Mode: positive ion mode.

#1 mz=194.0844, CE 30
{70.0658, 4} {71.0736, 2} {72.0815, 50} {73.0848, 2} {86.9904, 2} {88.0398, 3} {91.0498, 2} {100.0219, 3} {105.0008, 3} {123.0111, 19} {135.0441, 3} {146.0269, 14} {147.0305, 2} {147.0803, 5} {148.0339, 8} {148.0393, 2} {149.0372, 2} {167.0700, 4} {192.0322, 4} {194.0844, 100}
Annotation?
Composition C7H16NO3S+; not identified further. Elutes at 659 s.
Possible structures (probability): C=C[N+](C)(C)CCCS(=O)(=O)O as [M]+ (in silico) 15% | 3-[2-hydroxypropyl(methyl)amino]propane-1-sulfonic acid, CC(O)CN(C)CCCS(=O)(=O)O as [M+H-H2O]+ 8% | C[N+](C)(CCO)CCCS(=O)(=O)[O-] as [M+H-H2O]+ 6% | none of these 71%
Fragment ions: 194.0844 C7H16NO3S+ (precursor) | 146.0269 C5H8NO2S+ | 123.0111 C3H7O3S+ | 105.0008 C3H5O2S+ | 100.0219 C4H6NS+ | 88.0398 C3H6NO2+ | 72.0815 C4H10N+ | 70.0658 C4H8N+

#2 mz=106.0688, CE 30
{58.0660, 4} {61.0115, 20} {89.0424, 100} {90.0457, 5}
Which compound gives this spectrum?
Composition C4H12NS+; not identified further. Likely class: Thioethers. Elutes at 661 s.
Fragment ions: 89.0424 C4H9S+ | 61.0115 C2H5S+

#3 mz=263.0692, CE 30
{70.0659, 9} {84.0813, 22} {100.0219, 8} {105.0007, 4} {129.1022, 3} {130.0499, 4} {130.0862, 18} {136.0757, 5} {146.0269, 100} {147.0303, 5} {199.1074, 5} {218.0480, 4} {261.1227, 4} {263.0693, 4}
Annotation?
Likely formula C9H14N2O5S ([M+H]+, ion C9H15N2O5S+). Likely class: Carboxylic acids and derivatives. Elutes at 662 s.
Fragment ions: 263.0693 C9H15N2O5S+ (precursor) | 218.0480 C8H12NO4S+ | 199.1074 C9H15N2O3+ | 146.0269 C5H8NO2S+ | 136.0757 C8H10NO+ | 130.0862 C6H12NO2+ | 130.0499 C5H8NO3+ | 100.0219 C4H6NS+ | 84.0813 C5H10N+ | 70.0659 C4H8N+

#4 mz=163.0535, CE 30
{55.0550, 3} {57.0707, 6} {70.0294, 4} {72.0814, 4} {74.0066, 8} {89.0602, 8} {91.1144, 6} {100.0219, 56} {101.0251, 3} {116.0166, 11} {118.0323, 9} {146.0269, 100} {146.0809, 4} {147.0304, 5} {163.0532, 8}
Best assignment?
Composition C5H11N2O2S+; not identified further. Likely class: Carboxylic acids and derivatives. Elutes at 662 s.
Possible structures for C5H10N2O2S [M+H]+ (probability): 2-amino-3-(2-iminoethylsulfanyl)propanoic acid, N=CCSCC(N)C(=O)O 18% | NCC1NC(C(=O)O)CS1 (in silico) 12% | none of these 70%
Fragment ions: 163.0532 C5H11N2O2S+ (precursor) | 146.0269 C5H8NO2S+ | 118.0323 C4H8NOS+ | 116.0166 C4H6NOS+ | 100.0219 C4H6NS+ | 89.0602 C4H9O2+ | 74.0066 C2H4NS+ | 72.0814 C4H10N+ | 57.0707 C4H9+

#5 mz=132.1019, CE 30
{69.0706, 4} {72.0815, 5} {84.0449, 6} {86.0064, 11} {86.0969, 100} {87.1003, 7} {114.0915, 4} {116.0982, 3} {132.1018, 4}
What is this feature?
Likely formula C6H13NO2 ([M+H]+, ion C6H14NO2+). Elutes at 663 s.
Possible structures for C6H13NO2 [M+H]+ (probability): Leucine, CC(C)CC(N)C(=O)O 31% | Isoleucine, CCC(C)C(N)C(=O)O 5% | none of these 64%
Fragment ions: 132.1018 C6H14NO2+ (precursor) | 114.0915 C6H12NO+ | 86.0969 C5H12N+ | 84.0449 C4H6NO+ | 72.0815 C4H10N+

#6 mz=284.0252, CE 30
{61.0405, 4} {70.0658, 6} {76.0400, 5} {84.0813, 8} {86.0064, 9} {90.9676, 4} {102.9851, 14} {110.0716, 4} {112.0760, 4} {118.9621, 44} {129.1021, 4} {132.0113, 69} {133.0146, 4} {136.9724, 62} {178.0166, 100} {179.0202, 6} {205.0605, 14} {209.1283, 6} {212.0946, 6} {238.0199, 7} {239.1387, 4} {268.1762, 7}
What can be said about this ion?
Likely formula C8H13NO6S2 ([M+H]+, ion C8H14NO6S2+). Likely class: Carboxylic acids and derivatives. Elutes at 665 s.
Possible structures for C8H13NO6S2 [M+H]+ (probability): O=C(O)CCSSCC(NCC(=O)O)C(=O)O (in silico) 16% | none of these 84%
Fragment ions: 238.0199 C7H12NO4S2+ | 178.0166 C5H8NO4S+ | 136.9724 C3H5O2S2+ | 132.0113 C4H6NO2S+ | 118.9621 C3H3OS2+ | 102.9851 C3H3O2S+ | 86.0064 C3H4NS+ | 84.0813 C5H10N+ | 76.0400 C2H6NO2+ | 70.0658 C4H8N+

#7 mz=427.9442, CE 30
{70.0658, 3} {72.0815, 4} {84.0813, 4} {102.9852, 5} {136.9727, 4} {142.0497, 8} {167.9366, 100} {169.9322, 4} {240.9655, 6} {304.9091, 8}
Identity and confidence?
No confident match or formula. Elutes at 665 s.

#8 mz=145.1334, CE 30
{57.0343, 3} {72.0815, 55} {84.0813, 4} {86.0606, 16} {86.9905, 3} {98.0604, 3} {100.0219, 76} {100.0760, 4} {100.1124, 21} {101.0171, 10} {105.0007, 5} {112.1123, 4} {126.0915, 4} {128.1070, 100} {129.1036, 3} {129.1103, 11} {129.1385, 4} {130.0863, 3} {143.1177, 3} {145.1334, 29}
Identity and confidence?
Likely formula C7H16N2O ([M+H]+, ion C7H17N2O+). Elutes at 667 s.
Possible structures for C7H16N2O [M+H]+ (probability): N-(4-aminobutyl)propanamide, CCC(=O)NCCCCN (in silico) 17% | none of these 83%
Fragment ions: 145.1334 C7H17N2O+ (precursor) | 128.1070 C7H14NO+ | 100.1124 C6H14N+ | 100.0760 C5H10NO+ | 86.0606 C4H8NO+ | 72.0815 C4H10N+

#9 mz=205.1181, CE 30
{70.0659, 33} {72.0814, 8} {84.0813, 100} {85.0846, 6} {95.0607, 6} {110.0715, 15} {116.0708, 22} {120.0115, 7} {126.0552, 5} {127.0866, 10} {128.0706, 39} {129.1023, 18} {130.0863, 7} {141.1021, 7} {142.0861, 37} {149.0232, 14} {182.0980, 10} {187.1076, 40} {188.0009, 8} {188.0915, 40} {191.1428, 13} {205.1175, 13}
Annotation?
Likely formula C8H16N2O4 ([M+H]+, ion C8H17N2O4+). Likely class: Carboxylic acids and derivatives. Elutes at 668 s.
Fragment ions: 205.1175 C8H17N2O4+ (precursor) | 188.0915 C8H14NO4+ | 187.1076 C8H15N2O3+ | 142.0861 C7H12NO2+ | 141.1021 C7H13N2O+ | 130.0863 C6H12NO2+ | 129.1023 C6H13N2O+ | 128.0706 C6H10NO2+ | 127.0866 C6H11N2O+ | 126.0552 C6H8NO2+ | 116.0708 C5H10NO2+ | 95.0607 C5H7N2+ | 84.0813 C5H10N+ | 72.0814 C4H10N+ | 70.0659 C4H8N+

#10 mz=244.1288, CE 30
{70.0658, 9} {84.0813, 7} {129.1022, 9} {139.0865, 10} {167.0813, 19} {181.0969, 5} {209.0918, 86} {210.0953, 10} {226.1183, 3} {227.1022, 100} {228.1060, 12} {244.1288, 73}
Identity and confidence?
Composition C10H18N3O4+; not identified further. Elutes at 669 s.
Fragment ions: 244.1288 C10H18N3O4+ (precursor) | 227.1022 C10H15N2O4+ | 209.0918 C10H13N2O3+ | 181.0969 C9H13N2O2+ | 167.0813 C8H11N2O2+ | 139.0865 C7H11N2O+ | 129.1022 C6H13N2O+ | 84.0813 C5H10N+ | 70.0658 C4H8N+

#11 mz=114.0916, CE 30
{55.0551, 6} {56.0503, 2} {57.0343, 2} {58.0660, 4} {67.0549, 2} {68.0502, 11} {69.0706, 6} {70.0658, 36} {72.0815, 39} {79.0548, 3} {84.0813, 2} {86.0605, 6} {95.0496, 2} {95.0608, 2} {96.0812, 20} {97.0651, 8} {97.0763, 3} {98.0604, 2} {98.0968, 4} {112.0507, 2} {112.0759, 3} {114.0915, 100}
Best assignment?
Composition C6H12NO+; not identified further. Elutes at 669 s.
Fragment ions: 114.0915 C6H12NO+ (precursor) | 98.0604 C5H8NO+ | 97.0651 C6H9O+ | 96.0812 C6H10N+ | 86.0605 C4H8NO+ | 84.0813 C5H10N+ | 79.0548 C6H7+ | 72.0815 C4H10N+ | 70.0658 C4H8N+ | 69.0706 C5H9+ | 68.0502 C4H6N+ | 67.0549 C5H7+ | 58.0660 C3H8N+ | 57.0343 C3H5O+ | 56.0503 C3H6N+ | 55.0551 C4H7+

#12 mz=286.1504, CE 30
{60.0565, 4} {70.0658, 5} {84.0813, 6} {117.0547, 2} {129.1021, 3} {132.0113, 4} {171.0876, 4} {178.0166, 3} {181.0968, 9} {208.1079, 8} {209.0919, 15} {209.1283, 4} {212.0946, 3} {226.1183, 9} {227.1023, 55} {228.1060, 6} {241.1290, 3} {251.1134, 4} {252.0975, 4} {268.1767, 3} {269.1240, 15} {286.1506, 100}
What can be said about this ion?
Likely formula C11H19N5O4 ([M+H]+, ion C11H20N5O4+). Likely class: Carboxylic acids and derivatives. Elutes at 670 s.
Possible structures for C11H19N5O4 [M+H]+ (probability): cyclo(L-arginyl-glutamyl), N=C(N)NCCCC1NC(=O)C(CCC(=O)O)NC1=O 50% | NC(N)=NCCCC(NC(=O)C1CCC(=O)N1)C(=O)O 3% | none of these 47%
Fragment ions: 286.1506 C11H20N5O4+ (precursor) | 269.1240 C11H17N4O4+ | 251.1134 C11H15N4O3+ | 241.1290 C10H17N4O3+ | 227.1023 C10H15N2O4+ | 226.1183 C10H16N3O3+ | 209.0919 C10H13N2O3+ | 208.1079 C10H14N3O2+ | 181.0968 C9H13N2O2+ | 171.0876 C6H11N4O2+ | 129.1021 C6H13N2O+ | 117.0547 C5H9O3+ | 84.0813 C5H10N+ | 70.0658 C4H8N+

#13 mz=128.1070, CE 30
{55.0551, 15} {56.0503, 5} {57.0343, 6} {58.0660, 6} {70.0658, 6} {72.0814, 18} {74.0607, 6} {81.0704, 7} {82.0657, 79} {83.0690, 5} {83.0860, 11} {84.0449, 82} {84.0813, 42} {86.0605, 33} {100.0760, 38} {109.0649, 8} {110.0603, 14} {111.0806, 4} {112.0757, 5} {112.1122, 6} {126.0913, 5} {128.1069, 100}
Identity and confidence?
Composition C7H14NO+; not identified further. Elutes at 671 s.
Fragment ions: 128.1069 C7H14NO+ (precursor) | 112.0757 C6H10NO+ | 111.0806 C7H11O+ | 100.0760 C5H10NO+ | 86.0605 C4H8NO+ | 84.0813 C5H10N+ | 84.0449 C4H6NO+ | 83.0860 C6H11+ | 82.0657 C5H8N+ | 81.0704 C6H9+ | 74.0607 C3H8NO+ | 72.0814 C4H10N+ | 70.0658 C4H8N+ | 58.0660 C3H8N+ | 57.0343 C3H5O+ | 56.0503 C3H6N+ | 55.0551 C4H7+

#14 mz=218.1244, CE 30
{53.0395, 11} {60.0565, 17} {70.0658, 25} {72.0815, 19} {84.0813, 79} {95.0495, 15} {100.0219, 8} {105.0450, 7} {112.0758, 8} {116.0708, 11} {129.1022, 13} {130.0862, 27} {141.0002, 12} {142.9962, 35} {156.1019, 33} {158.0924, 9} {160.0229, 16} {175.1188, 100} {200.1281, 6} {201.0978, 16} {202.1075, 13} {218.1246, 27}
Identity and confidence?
Likely formula C7H15N5O3 ([M+H]+, ion C7H16N5O3+). Likely class: Carboxylic acids and derivatives. Elutes at 671 s.
Possible structures for C7H15N5O3 [M+H]+ (probability): NC(=O)NC(CCCN=C(N)N)C(=O)O 10% | none of these 90%
Fragment ions: 218.1246 C7H16N5O3+ (precursor) | 201.0978 C7H13N4O3+ | 175.1188 C6H15N4O2+ | 158.0924 C6H12N3O2+ | 129.1022 C6H13N2O+ | 116.0708 C5H10NO2+ | 105.0450 C6H5N2+ | 84.0813 C5H10N+ | 72.0815 C4H10N+ | 70.0658 C4H8N+ | 53.0395 C4H5+

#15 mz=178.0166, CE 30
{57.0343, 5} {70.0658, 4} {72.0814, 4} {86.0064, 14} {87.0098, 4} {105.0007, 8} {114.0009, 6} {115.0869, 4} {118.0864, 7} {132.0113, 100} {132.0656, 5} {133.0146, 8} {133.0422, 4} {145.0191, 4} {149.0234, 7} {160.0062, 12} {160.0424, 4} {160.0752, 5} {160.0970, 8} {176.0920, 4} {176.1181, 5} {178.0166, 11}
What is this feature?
Likely formula C5H7NO4S ([M+H]+, ion C5H8NO4S+). Likely class: Carboxylic acids and derivatives. Elutes at 671 s.
Possible structures for C5H7NO4S [M+H]+ (probability): Tidiacic, O=C(O)C1CSC(C(=O)O)N1 38% | none of these 62%
Fragment ions: 178.0166 C5H8NO4S+ (precursor) | 160.0062 C5H6NO3S+ | 132.0113 C4H6NO2S+ | 114.0009 C4H4NOS+ | 105.0007 C3H5O2S+ | 86.0064 C3H4NS+ | 57.0343 C3H5O+

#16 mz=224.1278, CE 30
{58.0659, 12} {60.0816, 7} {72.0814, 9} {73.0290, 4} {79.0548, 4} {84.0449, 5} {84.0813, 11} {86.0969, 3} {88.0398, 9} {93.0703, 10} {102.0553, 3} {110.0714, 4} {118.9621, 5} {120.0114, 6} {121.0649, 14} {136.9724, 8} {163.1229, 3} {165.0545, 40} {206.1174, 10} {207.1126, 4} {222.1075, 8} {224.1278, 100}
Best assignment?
Composition C12H18NO3+; not identified further. Elutes at 673 s.
Fragment ions: 224.1278 C12H18NO3+ (precursor) | 206.1174 C12H16NO2+ | 165.0545 C9H9O3+ | 121.0649 C8H9O+ | 102.0553 C4H8NO2+ | 93.0703 C7H9+ | 88.0398 C3H6NO2+ | 86.0969 C5H12N+ | 84.0813 C5H10N+ | 84.0449 C4H6NO+ | 79.0548 C6H7+ | 73.0290 C3H5O2+ | 72.0814 C4H10N+ | 60.0816 C3H10N+ | 58.0659 C3H8N+

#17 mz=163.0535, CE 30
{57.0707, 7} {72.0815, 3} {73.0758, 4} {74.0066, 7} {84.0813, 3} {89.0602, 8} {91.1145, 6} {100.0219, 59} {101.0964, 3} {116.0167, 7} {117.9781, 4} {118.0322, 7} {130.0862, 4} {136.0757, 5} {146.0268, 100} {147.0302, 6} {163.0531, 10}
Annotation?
Composition C5H11N2O2S+; not identified further. Likely class: Carboxylic acids and derivatives. Elutes at 673 s.
Possible structures for C5H10N2O2S [M+H]+ (probability): 2-amino-3-(2-iminoethylsulfanyl)propanoic acid, N=CCSCC(N)C(=O)O 18% | NCC1NC(C(=O)O)CS1 (in silico) 12% | none of these 70%
Fragment ions: 163.0531 C5H11N2O2S+ (precursor) | 146.0268 C5H8NO2S+ | 118.0322 C4H8NOS+ | 116.0167 C4H6NOS+ | 100.0219 C4H6NS+ | 89.0602 C4H9O2+ | 74.0066 C2H4NS+ | 57.0707 C4H9+

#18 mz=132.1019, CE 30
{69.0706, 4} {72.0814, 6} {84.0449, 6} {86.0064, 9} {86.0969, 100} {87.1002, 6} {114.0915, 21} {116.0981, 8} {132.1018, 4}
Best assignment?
Composition C6H14NO2+; not identified further. Likely class: Carboxylic acids and derivatives. Possibly formed in the source. Elutes at 675 s.
Fragment ions: 132.1018 C6H14NO2+ (precursor) | 114.0915 C6H12NO+ | 86.0969 C5H12N+ | 84.0449 C4H6NO+ | 72.0814 C4H10N+

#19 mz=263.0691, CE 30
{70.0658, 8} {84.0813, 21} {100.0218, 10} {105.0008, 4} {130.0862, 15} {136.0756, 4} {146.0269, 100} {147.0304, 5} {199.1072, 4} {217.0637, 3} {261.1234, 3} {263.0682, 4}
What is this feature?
Likely formula C9H14N2O5S ([M+H]+, ion C9H15N2O5S+). Likely class: Carboxylic acids and derivatives. Elutes at 675 s.
Fragment ions: 263.0682 C9H15N2O5S+ (precursor) | 146.0269 C5H8NO2S+ | 130.0862 C6H12NO2+ | 105.0008 C3H5O2S+ | 100.0218 C4H6NS+ | 84.0813 C5H10N+ | 70.0658 C4H8N+

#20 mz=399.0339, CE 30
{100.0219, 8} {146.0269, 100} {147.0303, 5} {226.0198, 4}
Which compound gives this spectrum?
Not annotated. Elutes at 675 s.

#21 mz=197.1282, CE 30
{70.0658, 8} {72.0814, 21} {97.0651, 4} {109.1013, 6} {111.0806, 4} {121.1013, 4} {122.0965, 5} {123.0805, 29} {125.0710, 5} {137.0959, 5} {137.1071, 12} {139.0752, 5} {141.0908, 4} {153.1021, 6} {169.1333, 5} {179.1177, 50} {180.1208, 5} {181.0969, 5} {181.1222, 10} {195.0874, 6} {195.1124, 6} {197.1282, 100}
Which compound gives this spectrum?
Composition C10H17N2O2+; not identified further. Elutes at 675 s.
Fragment ions: 197.1282 C10H17N2O2+ (precursor) | 181.0969 C9H13N2O2+ | 179.1177 C10H15N2O+ | 169.1333 C9H17N2O+ | 153.1021 C8H13N2O+ | 141.0908 C8H13O2+ | 139.0752 C8H11O2+ | 137.1071 C8H13N2+ | 137.0959 C9H13O+ | 125.0710 C6H9N2O+ | 123.0805 C8H11O+ | 122.0965 C8H12N+ | 121.1013 C9H13+ | 111.0806 C7H11O+ | 109.1013 C8H13+ | 97.0651 C6H9O+ | 72.0814 C4H10N+ | 70.0658 C4H8N+

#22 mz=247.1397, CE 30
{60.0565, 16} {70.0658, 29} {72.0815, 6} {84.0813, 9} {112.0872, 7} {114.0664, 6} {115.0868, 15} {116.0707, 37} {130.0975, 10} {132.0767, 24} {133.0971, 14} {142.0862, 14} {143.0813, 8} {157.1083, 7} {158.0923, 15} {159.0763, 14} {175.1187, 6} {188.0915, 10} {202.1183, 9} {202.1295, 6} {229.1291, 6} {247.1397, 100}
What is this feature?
Composition C9H19N4O4+; not identified further. Likely class: Carboxylic acids and derivatives. Elutes at 676 s.
Fragment ions: 247.1397 C9H19N4O4+ (precursor) | 229.1291 C9H17N4O3+ | 202.1183 C8H16N3O3+ | 188.0915 C8H14NO4+ | 175.1187 C6H15N4O2+ | 159.0763 C6H11N2O3+ | 158.0923 C6H12N3O2+ | 157.1083 C6H13N4O+ | 143.0813 C6H11N2O2+ | 142.0862 C7H12NO2+ | 133.0971 C5H13N2O2+ | 132.0767 C4H10N3O2+ | 130.0975 C5H12N3O+ | 116.0707 C5H10NO2+ | 115.0868 C5H11N2O+ | 114.0664 C4H8N3O+ | 112.0872 C5H10N3+ | 84.0813 C5H10N+ | 72.0815 C4H10N+ | 70.0658 C4H8N+

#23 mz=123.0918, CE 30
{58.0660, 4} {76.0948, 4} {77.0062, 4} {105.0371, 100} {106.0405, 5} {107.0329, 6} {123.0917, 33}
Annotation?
Unknown. Elutes at 677 s.

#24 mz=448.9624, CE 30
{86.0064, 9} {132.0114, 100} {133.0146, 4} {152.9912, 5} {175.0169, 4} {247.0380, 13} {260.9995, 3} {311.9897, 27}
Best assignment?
No confident match or formula. Elutes at 679 s.

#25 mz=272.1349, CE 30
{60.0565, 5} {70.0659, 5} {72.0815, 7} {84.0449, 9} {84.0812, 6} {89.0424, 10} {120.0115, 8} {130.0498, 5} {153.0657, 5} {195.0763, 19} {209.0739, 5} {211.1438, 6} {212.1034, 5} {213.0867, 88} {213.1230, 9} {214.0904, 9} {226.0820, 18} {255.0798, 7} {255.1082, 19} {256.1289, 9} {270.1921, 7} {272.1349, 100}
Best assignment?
Likely formula C10H17N5O4 ([M+H]+, ion C10H18N5O4+). Elutes at 679 s.
Possible structures for C10H17N5O4 [M+H]+ (probability): cyclo(L-arginyl-aspartyl), N=C(N)NCCCC1NC(=O)C(CC(=O)O)NC1=O 12% | none of these 88%
Fragment ions: 272.1349 C10H18N5O4+ (precursor) | 255.1082 C10H15N4O4+ | 226.0820 C9H12N3O4+ | 213.0867 C9H13N2O4+ | 212.1034 C9H14N3O3+ | 195.0763 C9H11N2O3+ | 153.0657 C7H9N2O2+ | 130.0498 C5H8NO3+ | 84.0812 C5H10N+ | 84.0449 C4H6NO+ | 72.0815 C4H10N+ | 70.0659 C4H8N+

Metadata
Organism or sample type: Mus musculus gut microbiota
Acquired on: Thermo Q Exactive Orbitrap
Time: 24 h
Method: HILIC positive mode
Treatment: 13C-cellulose
Dose: 4 g/L
Material: culture medium of fecal microbiota
This injection: matrix: Media
Project: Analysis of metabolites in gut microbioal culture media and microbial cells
